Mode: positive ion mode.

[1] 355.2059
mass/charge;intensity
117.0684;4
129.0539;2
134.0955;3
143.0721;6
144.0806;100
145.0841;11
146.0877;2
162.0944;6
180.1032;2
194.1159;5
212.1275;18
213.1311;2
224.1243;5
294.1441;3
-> The ion is C21H27N2O3+. Confidence 1.00. tR 3.4 min.
Assigned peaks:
- m/z 144.0806 C10H10N+
- m/z 194.1159 C11H16NO2+ (loss of C10H11NO)
- m/z 212.1275 C11H18NO3+ (loss of C10H9N)

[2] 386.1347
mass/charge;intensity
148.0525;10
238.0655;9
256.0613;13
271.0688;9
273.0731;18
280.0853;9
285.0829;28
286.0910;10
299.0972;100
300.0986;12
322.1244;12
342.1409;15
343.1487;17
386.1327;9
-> Best structure, with high confidence: Sarafloxacin, O=C(O)c1cn(-c2ccc(F)cc2)c2cc(N3CCNCC3)c(F)cc2c1=O (C20H17F2N3O3, [M+H]+). Likely class: Quinolines and derivatives. Confidence 1.00. tR 3.6 min.
Assigned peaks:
- m/z 342.1409 C19H18F2N3O+ (loss of CO2)
- m/z 386.1327 C20H18F2N3O3+ precursor
Candidates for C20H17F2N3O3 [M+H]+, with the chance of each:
- Sarafloxacin, O=C(O)c1cn(-c2ccc(F)cc2)c2cc(N3CCNCC3)c(F)cc2c1=O (1.00)
- something else (0.00)

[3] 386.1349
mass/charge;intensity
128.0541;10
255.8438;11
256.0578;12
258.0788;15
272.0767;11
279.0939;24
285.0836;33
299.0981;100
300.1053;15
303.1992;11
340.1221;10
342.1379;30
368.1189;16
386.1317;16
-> Best structure, with high confidence: Sarafloxacin, O=C(O)c1cn(-c2ccc(F)cc2)c2cc(N3CCNCC3)c(F)cc2c1=O (C20H17F2N3O3, [M+H]+). Confidence 1.00. tR 3.7 min.
Assigned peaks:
- m/z 340.1221 C19H16F2N3O+ (loss of CH2O2)
- m/z 342.1379 C19H18F2N3O+ (loss of CO2)
- m/z 368.1189 C20H16F2N3O2+ (loss of H2O)
- m/z 386.1317 C20H18F2N3O3+ precursor
Candidates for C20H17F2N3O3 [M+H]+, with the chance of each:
- Sarafloxacin, O=C(O)c1cn(-c2ccc(F)cc2)c2cc(N3CCNCC3)c(F)cc2c1=O (1.00)
- something else (0.00)

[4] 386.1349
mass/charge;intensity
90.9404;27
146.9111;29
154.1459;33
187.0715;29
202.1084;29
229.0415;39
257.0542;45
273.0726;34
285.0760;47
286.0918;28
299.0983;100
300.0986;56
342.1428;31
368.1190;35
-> Best structure, with high confidence: Sarafloxacin, O=C(O)c1cn(-c2ccc(F)cc2)c2cc(N3CCNCC3)c(F)cc2c1=O (C20H17F2N3O3, [M+H]+). Confidence 1.00. tR 4.0 min.
Assigned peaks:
- m/z 257.0542 C14H7F2N2O+ (loss of C6H11NO2)
- m/z 342.1428 C19H18F2N3O+ (loss of CO2)
- m/z 368.1190 C20H16F2N3O2+ (loss of H2O)
Candidates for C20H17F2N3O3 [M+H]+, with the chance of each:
- Sarafloxacin, O=C(O)c1cn(-c2ccc(F)cc2)c2cc(N3CCNCC3)c(F)cc2c1=O (1.00)
- something else (0.00)

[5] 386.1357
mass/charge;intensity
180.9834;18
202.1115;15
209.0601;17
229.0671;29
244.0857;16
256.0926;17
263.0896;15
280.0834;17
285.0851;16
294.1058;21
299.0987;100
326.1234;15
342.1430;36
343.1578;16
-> Best structure, with high confidence: Sarafloxacin, O=C(O)c1cn(-c2ccc(F)cc2)c2cc(N3CCNCC3)c(F)cc2c1=O (C20H17F2N3O3, [M+H]+). Confidence 1.00. tR 4.0 min.
Assigned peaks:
- m/z 256.0926 C16H12F2N+ (loss of C4H6N2O3)
- m/z 263.0896 C15H13F2O2+ (loss of C5H5N3O)
- m/z 285.0851 C16H11F2N2O+ (loss of C4H7NO2)
- m/z 342.1430 C19H18F2N3O+ (loss of CO2)
Candidates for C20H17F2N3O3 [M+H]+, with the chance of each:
- Sarafloxacin, O=C(O)c1cn(-c2ccc(F)cc2)c2cc(N3CCNCC3)c(F)cc2c1=O (1.00)
- something else (0.00)

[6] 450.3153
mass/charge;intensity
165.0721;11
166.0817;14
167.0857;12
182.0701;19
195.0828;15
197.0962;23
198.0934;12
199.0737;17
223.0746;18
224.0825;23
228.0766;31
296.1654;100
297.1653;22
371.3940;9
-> Best structure, with high confidence: Snc 80, C=CCN1CC(C)N(C(c2ccc(C(=O)N(CC)CC)cc2)c2cccc(OC)c2)CC1C (C28H39N3O2, [M+H]+). Confidence 0.93. tR 4.3 min.
Assigned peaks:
- m/z 167.0857 C13H11+
- m/z 182.0701 C11H8N3+
- m/z 197.0962 C14H13O+
- m/z 199.0737 C13H11O2+
- m/z 223.0746 C15H11O2+
- m/z 224.0825 C13H10N3O+
- m/z 228.0766 C12H10N3O2+
- m/z 296.1654 C19H22NO2+ (loss of C9H18N2)
Candidates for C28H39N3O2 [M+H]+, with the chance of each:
- Snc 80, C=CCN1CC(C)N(C(c2ccc(C(=O)N(CC)CC)cc2)c2cccc(OC)c2)CC1C (0.93)
- something else (0.07)

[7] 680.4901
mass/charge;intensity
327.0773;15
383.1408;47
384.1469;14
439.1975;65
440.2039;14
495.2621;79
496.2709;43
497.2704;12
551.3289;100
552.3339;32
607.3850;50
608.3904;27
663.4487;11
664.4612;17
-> The ion is C42H67NO4P+. Likely class: Organic phosphoric acids and derivatives. Confidence 0.94. tR 7.6 min.
Assigned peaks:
- m/z 383.1408 C22H24O4P+
- m/z 439.1975 C26H32O4P+
- m/z 495.2621 C30H40O4P+ (loss of C12H27N)
- m/z 551.3289 C34H48O4P+ (loss of C8H19N)
- m/z 607.3850 C38H56O4P+ (loss of C4H11N)
- m/z 608.3904 C37H55NO4P+ (loss of C5H12)
- m/z 663.4487 C42H64O4P+ (loss of NH3)

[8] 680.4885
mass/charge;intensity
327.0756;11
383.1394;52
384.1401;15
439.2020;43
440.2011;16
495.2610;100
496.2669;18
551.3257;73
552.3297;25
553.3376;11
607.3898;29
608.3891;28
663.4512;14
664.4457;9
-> The ion is C42H67NO4P+. Confidence 0.94. tR 7.9 min.
Assigned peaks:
- m/z 383.1394 C22H24O4P+
- m/z 439.2020 C26H32O4P+
- m/z 440.2011 C25H31NO4P+
- m/z 495.2610 C30H40O4P+ (loss of C12H27N)
- m/z 551.3257 C34H48O4P+ (loss of C8H19N)
- m/z 553.3376 C34H50O4P+ (loss of C8H17N)
- m/z 607.3898 C38H56O4P+ (loss of C4H11N)
- m/z 608.3891 C37H55NO4P+ (loss of C5H12)
- m/z 663.4512 C42H64O4P+ (loss of NH3)
- m/z 664.4457 C41H63NO4P+ (loss of CH4)

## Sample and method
Acquired on: maXis
Run type: standard
Dose: 10 µM
Extract: methanol
Project: NIH Pharmacologically Active Library
Accession: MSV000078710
